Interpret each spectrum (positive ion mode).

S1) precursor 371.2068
81.0702	81	C6H9+
87.0443	283	C4H7O2+
91.0544	146	C7H7+
93.0701	150	C7H9+
97.0286	373	C5H5O2+
105.0700	191	C8H9+
107.0857	67	C8H11+
109.0649	140	C7H9O+
111.0443	49	C6H7O2+
115.0392	130	C5H7O3+
119.0857	94	C9H11+
129.0548	53	C6H9O3+
131.0857	115	C10H11+
133.1013	952	C10H13+
137.0599	55	C8H9O2+
145.1014	52	C11H13+
147.1171	826	C11H15+
149.0962	54	C10H13O+
151.0760	77	C9H11O2+
151.1120	999	C10H15O+
157.1015	58	C12H13+
165.1276	78	C11H17O+
169.0864	147	C9H13O3+
175.1120	258	C12H15O+
193.1226	200	C12H17O2+
207.1382	268	C13H19O2+
225.1487	318	C13H21O3+
339.1820	60
Result: Ion formula C19H31O7+; adduct and structure open. tR 530 s.

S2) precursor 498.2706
93.0701	441	C7H9+
95.0494	411	C6H7O+
107.0858	433	C8H11+
109.0649	379	C7H9O+
119.0855	390	C9H11+
123.0808	402	C8H11O+
131.0858	979	C10H11+
133.1014	571	C10H13+
135.0805	434	C9H11O+
137.0598	406	C8H9O2+
145.1014	574	C11H13+
147.0808	413	C10H11O+
149.0965	823	C10H13O+
151.1122	429	C10H15O+
163.1124	426	C11H15O+
167.1070	854	C10H15O2+
177.0914	378	C11H13O2+
191.1068	690	C12H15O2+
205.1222	363	C13H17O2+
209.1168	999	C12H17O3+
223.1311	480
311.1282	363
371.1475	365
389.1583	375
399.1834	356
403.1703	356
431.2159	360	C20H33NO9+•
449.1755	503
Result: Ion formula C25H40NO9+; adduct and structure open. tR 532 s.

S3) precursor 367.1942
79.0545	265	C6H7+
81.0701	250	C6H9+
91.0544	250	C7H7+
93.0700	508	C7H9+
95.0492	152	C6H7O+
95.0857	249	C7H11+
105.0700	396	C8H9+
107.0857	269	C8H11+
109.1015	136	C8H13+
119.0857	225	C9H11+
121.0649	250	C8H9O+
121.1014	150	C9H13+
131.0857	286	C10H11+
133.0650	406	C9H9O+
133.1013	252	C10H13+
143.0857	168	C11H11+
145.0649	141	C10H9O+
145.1015	284	C11H13+
147.0806	166	C10H11O+
147.1168	144	C11H15+
157.1013	151	C12H13+
159.0805	149	C11H11O+
159.1172	142	C12H15+
165.0912	194	C10H13O2+
171.1168	168	C13H15+
173.0964	191	C12H13O+
187.1121	140	C13H15O+
367.1949	999	C20H31O4S+ precursor
Result: Best formula C20H30O4S as [M+H]+; not identified further. tR 533 s.

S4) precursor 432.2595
81.0338	51	C5H5O+
87.0442	117	C4H7O2+
93.0700	91	C7H9+
95.0492	44	C6H7O+
99.0442	80	C5H7O2+
105.0701	53	C8H9+
107.0857	51	C8H11+
109.0648	45	C7H9O+
113.0598	69	C6H9O2+
117.0547	238	C5H9O3+
131.0856	63	C10H11+
133.1013	160	C10H13+
147.1170	95	C11H15+
149.0963	142	C10H13O+
151.1119	387	C10H15O+
175.1119	77	C12H15O+
193.1225	89	C12H17O2+
207.1378	50	C13H19O2+
225.1486	80	C13H21O3+
237.1488	999	C14H21O3+
415.2374	41
Result: Likely formula C21H34O8 ([M+NH4]+, ion C21H38NO8+). tR 536 s.

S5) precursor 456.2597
107.0856	56	C8H11+
119.0857	47	C9H11+
131.0857	166	C10H11+
135.0805	80	C9H11O+
145.1013	140	C11H13+
147.1170	49	C11H15+
149.0963	901	C10H13O+
163.1119	283	C11H15O+
167.1069	347	C10H15O2+
191.1068	410	C12H15O2+
205.1225	96	C13H17O2+
209.1171	50	C12H17O3+
223.1331	999	C13H19O3+
241.1436	321	C13H21O4+
Result: Likely formula C23H34O8 ([M+NH4]+, ion C23H38NO8+). tR 538 s.

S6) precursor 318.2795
84.0810	68	C5H10N+
93.0702	28	C7H9+
100.0758	296	C5H10NO+
107.0857	47	C8H11+
121.1013	35	C9H13+
135.0806	32	C9H11O+
138.1279	166	C9H16N+
149.0964	60	C10H13O+
151.1358	35
167.1069	61
173.1328	38	C13H17+
177.0912	94
181.1225	31
191.1068	37
195.0656	35
195.1019	69
205.0860	28
206.1904	40	C14H24N+
209.1173	65
237.1124	122
251.1647	33
255.1210	36
260.2379	31	C18H30N+ (C3H6O lost)
269.1390	120
287.1495	66
300.2689	47	C21H34N+ (H2O lost)
301.1799	30
318.2796	999	C21H36NO+ precursor
Result: Ion formula C21H36NO+; adduct and structure open. tR 539 s.

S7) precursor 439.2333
79.0545	42	C6H7+
91.0543	47	C7H7+
93.0700	91	C7H9+
105.0700	69	C8H9+
107.0857	106	C8H11+
109.0650	42	C7H9O+
119.0857	75	C9H11+
121.0649	67	C8H9O+
121.1013	91	C9H13+
131.0857	355	C10H11+
135.0806	70	C9H11O+
145.1014	278	C11H13+
147.1172	56	C11H15+
149.0964	883	C10H13O+
153.0910	45	C9H13O2+
163.1120	288	C11H15O+
167.0710	40	C9H11O3+
167.1070	999	C10H15O2+
169.0863	52	C9H13O3+
173.0964	43	C12H13O+
181.0863	57	C10H13O3+
191.1069	378	C12H15O2+
205.1225	184	C13H17O2+
209.1168	91	C12H17O3+
223.1332	733	C13H19O3+
227.1274	82	C12H19O4+
241.1436	272	C13H21O4+
Result: Ion formula C23H35O8+; adduct and structure open. tR 543 s.

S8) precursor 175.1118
79.0545	61	C6H7+ (C6H8O lost)
81.0702	52	C6H9+ (C6H6O lost)
83.0493	48	C5H7O+ (C7H8 lost)
91.0544	485	C7H7+ (C5H8O lost)
93.0700	59	C7H9+ (C5H6O lost)
105.0701	669	C8H9+ (C4H6O lost)
117.0701	80	C9H9+ (C3H6O lost)
119.0495	54	C8H7O+ (C4H8 lost)
119.0857	401	C9H11+ (C3H4O lost)
129.0700	214	C10H9+ (C2H6O lost)
131.0858	697	C10H11+ (C2H4O lost)
133.0650	338	C9H9O+ (C3H6 lost)
133.1014	999	C10H13+ (C2H2O lost)
142.0781	77
147.0443	47
147.0807	272	C10H11O+ (C2H4 lost)
147.1171	532	C11H15+ (CO lost)
157.1015	196	C12H13+ (H2O lost)
175.1120	768	C12H15O+ precursor
Result: Ion formula C12H15O+; adduct and structure open. tR 547 s.

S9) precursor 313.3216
142.1593	447	C9H20N+
172.1698	553	C10H22NO+
278.2200	28
313.3218	999	C19H41N2O+ precursor
Result: Likely formula C19H40N2O ([M+H]+, ion C19H41N2O+). Likely class: Carboxylic acids and derivatives. tR 548 s.
Ranked candidates for C19H40N2O [M+H]+: CCCCCCCCNCCC(=O)NCCCCCCCC (in silico) (0.10); none of these (0.90)

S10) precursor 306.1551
83.0494	324	C5H7O+
91.0543	168	C7H7+
95.0492	150	C6H7O+
97.0649	185	C6H9O+
107.0492	166	C7H7O+
109.0649	287	C7H9O+
111.0442	237	C6H7O2+
119.0857	135	C9H11+
123.0442	152	C7H7O2+
125.0599	297	C7H9O2+
135.0442	249	C8H7O2+
135.0805	127	C9H11O+
137.0235	177	C7H5O3+
137.0599	244	C8H9O2+
147.0806	404	C10H11O+
151.0756	165	C9H11O2+
153.0548	999	C8H9O3+
165.0549	140	C9H9O3+
165.0912	256	C10H13O2+
169.0498	398
175.0756	547	C11H11O2+
177.0912	197	C11H13O2+
179.0705	215	C10H11O3+
193.0862	984	C11H13O3+
197.0446	570
207.1018	165	C12H15O3+ (CH9NO4 lost)
211.0965	148	C11H15O4+ (C2H9NO3 lost)
221.0812	226	C12H13O4+ (CH11NO3 lost)
Result: Likely formula C13H20O7 ([M+NH4]+, ion C13H24NO7+). tR 548 s.

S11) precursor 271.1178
91.0543	67	C7H7+
93.0700	81	C7H9+
105.0700	77	C8H9+
107.0493	53	C7H7O+
107.0857	110	C8H11+
109.0650	57	C7H9O+
115.0579	74
119.0857	68	C9H11+
121.0650	108	C8H9O+
121.1013	124	C9H13+
131.0857	999	C10H11+
137.0599	74	C8H9O2+
145.1013	602	C11H13+
147.0806	68	C10H11O+
149.0963	678	C10H13O+
163.1119	315	C11H15O+
165.0549	61	C9H9O3+
167.0705	58	C9H11O3+
175.0755	65	C11H11O2+ (C2H8O4 lost)
179.1068	57	C11H15O2+ (C2H4O4 lost)
191.1069	406	C12H15O2+ (CH4O4 lost)
193.0862	117	C11H13O3+ (C2H6O3 lost)
197.0809	53	C10H13O4+ (C3H6O2 lost)
205.1226	362
211.0963	94	C11H15O4+ (C2H4O2 lost)
221.0812	98	C12H13O4+ (CH6O2 lost)
223.1332	985
253.1067	77	C13H17O5+ (H2O lost)
Result: Ion formula C13H19O6+; adduct and structure open. tR 549 s.

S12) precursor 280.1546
94.0653	53	C6H8N+
95.0731	201
96.0809	154	C6H10N+
108.0809	247	C7H10N+
135.0442	115	C8H7O2+
143.0858	163	C11H11+
148.0758	48	C9H10NO+
157.1015	277	C12H13+
159.1171	73	C12H15+
161.0962	52	C11H13O+
167.0698	60	C9H11O3+
167.0850	109	C13H11+
171.0806	100	C12H11O+
175.1120	49	C12H15O+
185.0963	406	C13H13O+ (C2H9NO3 lost)
188.1070	108	C12H14NO+ (C3H8O3 lost)
189.0916	50	C12H13O2+ (C3H9NO2 lost)
203.1068	188	C13H15O2+ (C2H7NO2 lost)
213.0912	131	C14H13O2+ (CH9NO2 lost)
217.1228	245	C14H17O2+ (CH5NO2 lost)
222.1126	54	C12H16NO3+ (C3H6O lost)
230.1179	67	C14H16NO2+ (CH6O2 lost)
231.1019	191	C14H15O3+ (CH7NO lost)
244.1339	65	C15H18NO2+ (2 H2O lost)
245.1175	116	C15H17O3+ (H2O + NH3 lost)
262.1442	999	C15H20NO3+ (H2O lost)
263.1284	45	C15H19O4+ (NH3 lost)
280.1550	645	C15H22NO4+ precursor
Result: Ion formula C15H22NO4+; adduct and structure open. tR 550 s.

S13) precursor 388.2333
87.0442	186	C4H7O2+
93.0700	148	C7H9+
97.0285	629	C5H5O2+
99.0441	124	C5H7O2+
105.0700	141	C8H9+
109.0649	127	C7H9O+
111.0442	184	C6H7O2+
115.0391	179	C5H7O3+
129.0547	710	C6H9O3+
131.0856	153	C10H11+
133.1013	636	C10H13+
145.1013	137	C11H13+
147.1169	590	C11H15+
151.1119	693	C10H15O+
159.1171	111	C12H15+
169.0860	159	C9H13O3+
175.1119	256	C12H15O+
187.1120	118	C13H15O+
193.1224	221	C12H17O2+
207.1380	316	C13H19O2+
225.1486	735	C13H21O3+
229.1227	169
249.1487	405
261.1487	130	C16H21O3+
303.1594	137	C18H23O4+ (CH11NO3 lost)
321.1698	119	C18H25O5+ (CH9NO2 lost)
339.1806	629	C18H27O6+ (CH7NO lost)
371.2071	999	C19H31O7+ (NH3 lost)
Result: Likely formula C19H30O7 ([M+NH4]+, ion C19H34NO7+). tR 550 s.

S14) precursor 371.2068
81.0701	163	C6H9+
87.0443	226	C4H7O2+
91.0543	195	C7H7+
93.0700	269	C7H9+
95.0493	598	C6H7O+
97.0286	999	C5H5O2+
99.0442	178	C5H7O2+
105.0700	279	C8H9+
107.0857	184	C8H11+
109.0650	219	C7H9O+
111.0442	324	C6H7O2+
115.0392	159	C5H7O3+
119.0857	186	C9H11+
129.0548	842	C6H9O3+
131.0858	223	C10H11+
133.1013	931	C10H13+
145.1012	155	C11H13+
147.1171	838	C11H15+
149.0962	159	C10H13O+
151.1120	911	C10H15O+
169.0860	157	C9H13O3+
175.1119	283	C12H15O+
193.1225	226	C12H17O2+
207.1380	232	C13H19O2+
225.1488	373	C13H21O3+
229.1225	142
249.1488	222	C15H21O3+
339.1831	197
Result: Likely formula C19H30O7 ([M+H]+, ion C19H31O7+). tR 550 s.

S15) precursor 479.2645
79.0545	160	C6H7+
81.0702	205	C6H9+
91.0543	256	C7H7+
93.0701	284	C7H9+
95.0495	185	C6H7O+
95.0857	171	C7H11+
105.0700	272	C8H9+
107.0857	240	C8H11+
109.0650	451	C7H9O+
109.1013	150	C8H13+
119.0857	228	C9H11+
121.1016	156	C9H13+
131.0857	350	C10H11+
133.1015	281	C10H13+
137.0597	214	C8H9O2+
145.1014	297	C11H13+
147.1169	161	C11H15+
149.0963	208	C10H13O+
151.0755	148	C9H11O2+
151.1122	331	C10H15O+
155.0705	179	C8H11O3+
169.0865	999	C9H13O3+
191.1072	216	C12H15O2+
197.0810	189	C10H13O4+
205.1225	186	C13H17O2+
223.1319	175
307.1917	493	C18H27O4+
461.2586	176
Result: Ion formula C26H39O8+; adduct and structure open. tR 553 s.
Ranked candidates for C26H38O8 [M+H]+: Atranone L, COC(=O)C1C2C(=O)C(C)CCC3(C)OC(=O)C(OC)=C(C(C)C)C3CC=C(C)C2OC1(C)O (0.07); Atranone O, COC(=O)CC1C(=O)C(C)CCC2(C)OC(=O)C(OC)=C(C(C)C)C2CC=C(C)C1OC(C)=O (0.03); none of these (0.90)

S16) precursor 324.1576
83.0491	50	C5H7O+
91.0541	96	C7H7+
97.0647	43	C6H9O+
105.0697	43	C8H9+
119.0854	229	C9H11+
125.0595	43	C7H9O2+
133.1010	297	C10H13+
161.0959	160	C11H13O+
165.0908	100	C10H13O2+
179.1064	216	C11H15O2+
193.1220	999	C12H17O2+
207.1013	259
229.0988	62	C12H18ClO2+ (C2H9NO3 lost)
239.1274	507
Result: Likely formula C14H23ClO5 ([M+NH4]+, ion C14H27ClNO5+). tR 555 s.

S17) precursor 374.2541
107.0857	176	C8H11+
115.0755	749	C6H11O2+
119.0858	176	C9H11+
121.1013	172	C9H13+
133.1012	171	C10H13+
145.1012	202	C11H13+
149.0963	231	C10H13O+
159.1171	226	C12H15+
161.0964	187	C11H13O+
163.1120	167	C11H15O+
173.0963	212	C12H13O+
175.1120	391	C12H15O+
177.1275	241	C12H17O+
187.1118	250	C13H15O+
191.1066	176	C12H15O2+
205.1226	338	C13H17O2+
211.1488	444	C16H19+
215.1431	286
229.1590	686	C16H21O+
233.1537	224
239.1435	318
247.1695	331	C16H23O2+
257.1539	999	C17H21O2+
265.1803	218	C16H25O3+
275.1642	846	C17H23O3+ (C2H13NO3 lost)
289.1800	822	C18H25O3+ (CH11NO3 lost)
293.1752	302	C17H25O4+ (C2H11NO2 lost)
307.1903	508	C18H27O4+ (CH9NO2 lost)
Result: Likely formula C19H32O6 ([M+NH4]+, ion C19H36NO6+). tR 556 s.

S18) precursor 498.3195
86.0966	180	C5H12N+
104.1071	960	C5H14NO+
125.0001	70	C2H6O4P+
131.0856	50	C10H11+
135.0806	40	C9H11O+
149.0964	47	C10H13O+
184.0736	999	C5H15NO4P+
223.1319	45
448.2830	80	C22H43NO6P+ (CH6O2 lost)
498.3199	255	C23H49NO8P+ precursor
Result: Likely formula C23H48NO8P ([M+H]+, ion C23H49NO8P+). Likely class: Glycerophospholipids. tR 556 s.

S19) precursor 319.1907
93.0700	333	C7H9+
107.0857	333	C8H11+
109.0285	500	C6H5O2+
113.0598	732	C6H9O2+
114.0632	402
119.0857	356	C9H11+
121.1013	904	C9H13+
127.0391	999	C6H7O3+
133.1013	316	C10H13+
145.1014	382	C11H13+
149.0964	290	C10H13O+
151.1119	413	C10H15O+
157.1014	282	C12H13+
163.1119	360	C11H15O+
185.1327	686	C14H17+
199.1120	303	C14H15O+
199.1484	332	C15H19+
203.1066	353	C13H15O2+
227.1081	282
227.1432	731	C16H19O+ (C3H8O3 lost)
245.1537	531	C16H21O2+ (C3H6O2 lost)
259.1334	418	C16H19O3+ (C3H8O lost)
259.1696	716	C17H23O2+ (C2H4O2 lost)
269.1540	272	C18H21O2+ (CH6O2 lost)
287.1284	339
287.1644	350	C18H23O3+ (CH4O lost)
301.1800	593	C19H25O3+ (H2O lost)
319.1907	751	C19H27O4+ precursor
Result: Ion formula C19H27O4+; adduct and structure open. tR 560 s.

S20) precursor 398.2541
93.0701	419	C7H9+
107.0856	393	C8H11+
115.0392	424	C5H7O3+
119.0856	347	C9H11+
133.1013	478	C10H13+
139.0392	341	C7H7O3+
147.1170	337	C11H15+
187.1120	377	C13H15O+
205.1229	419	C13H17O2+
211.1133	339
215.1073	399	C14H15O2+
229.1228	732
243.1384	739
257.1177	338
261.1493	359
271.1330	844
285.1482	359	C18H21O3+
289.1435	538
303.1594	999	C18H23O4+ (C3H13NO2 lost)
317.1388	427
321.1699	559	C18H25O5+ (C3H11NO lost)
331.1534	431
331.1911	694	C20H27O4+ (CH9NO2 lost)
335.1850	408	C19H27O5+ (C2H9NO lost)
349.1646	926
349.2022	399	C20H29O5+ (CH7NO lost)
363.2174	619	C21H31O5+ (H2O + NH3 lost)
381.1909	475
Result: Likely formula C21H32O6 ([M+NH4]+, ion C21H36NO6+). tR 563 s.

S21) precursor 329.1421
79.0545	50	C6H7+
91.0543	57	C7H7+
93.0700	69	C7H9+
105.0700	67	C8H9+
107.0492	43	C7H7O+
107.0856	93	C8H11+
119.0856	62	C9H11+
121.0649	109	C8H9O+
121.1012	114	C9H13+
131.0856	999	C10H11+
135.0805	59	C9H11O+
141.0370	63	C7H9OS+
145.1013	679	C11H13+
149.0962	869	C10H13O+
163.1118	350	C11H15O+
167.0704	46	C9H11O3+
173.0963	68	C12H13O+
191.1067	505	C12H15O2+
205.1225	492	C13H17O2+
223.1330	663	C13H19O3+
Result: Ion C16H25O5S+; neutral C16H24O5S, RDBE 5; structure open. tR 565 s.

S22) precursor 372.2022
93.0700	105	C7H9+
103.0391	279	C4H7O3+
105.0700	62	C8H9+
107.0857	45	C8H11+
109.0649	56	C7H9O+
113.0234	165	C5H5O3+
131.0341	79	C5H7O4+
133.1013	229	C10H13+
147.1170	126	C11H15+
149.0963	55	C10H13O+
151.0760	80	C9H11O2+
151.1119	999	C10H15O+
163.0603	156	C6H11O5+
165.1276	77	C11H17O+
175.1120	95	C12H15O+
193.1225	382	C12H17O2+
355.1754	48	C18H27O7+ (NH3 lost)
Result: Best ion formula, uncertain: C18H30NO7+. tR 566 s.

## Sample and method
Source given for the study: Ocean Environmental Samples
Mass spectrometer: Q Exactive
Sample: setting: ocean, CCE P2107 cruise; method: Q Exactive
Dataset: 220420 CCEP2107JA EnvMetabOrbi
Tags: Ocean
MassIVE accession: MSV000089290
